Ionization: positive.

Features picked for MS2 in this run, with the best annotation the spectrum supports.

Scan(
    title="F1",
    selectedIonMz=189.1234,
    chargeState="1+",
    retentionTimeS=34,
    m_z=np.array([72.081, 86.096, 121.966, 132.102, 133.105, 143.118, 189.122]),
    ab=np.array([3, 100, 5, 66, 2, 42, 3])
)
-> C8H17N2O3+; most likely C8H16N2O3 as [M+H]+. No structure assigned.
Peak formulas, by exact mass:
- 86.096 C5H12N+
- 132.102 C6H14NO2+ (C2H3NO lost)
- 143.118 C7H15N2O+ (CH2O2 lost)
- 189.122 precursor
Ranked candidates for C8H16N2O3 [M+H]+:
- Gly-Ile, CCC(C)C(NC(=O)CN)C(=O)O 0.15
- Gly-Leu, CC(C)CC(NC(=O)CN)C(=O)O 0.12
- not listed 0.73

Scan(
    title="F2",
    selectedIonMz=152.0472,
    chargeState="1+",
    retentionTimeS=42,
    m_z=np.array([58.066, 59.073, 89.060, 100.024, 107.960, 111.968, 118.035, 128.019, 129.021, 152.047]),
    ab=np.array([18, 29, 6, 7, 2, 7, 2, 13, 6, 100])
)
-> Ion formula C6H11KNO+; adduct and structure open. This ion alone may not settle the call.
Peak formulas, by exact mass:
- 58.066 C3H8N+ (C3H3KO lost)
- 152.047 precursor

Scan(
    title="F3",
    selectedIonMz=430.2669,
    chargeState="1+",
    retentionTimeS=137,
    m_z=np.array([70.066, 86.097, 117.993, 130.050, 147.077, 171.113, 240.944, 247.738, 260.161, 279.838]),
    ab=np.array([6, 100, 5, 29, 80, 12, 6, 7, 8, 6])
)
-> C19H36N5O6+; most likely C19H35N5O6 as [M+H]+. No structure assigned. Likely class: Polypeptides.
Peak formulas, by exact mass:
- 70.066 C4H8N+
- 86.097 C5H12N+
- 130.050 C5H8NO3+
- 147.077 C5H11N2O3+
- 171.113 C8H15N2O2+
- 260.161 C11H22N3O4+
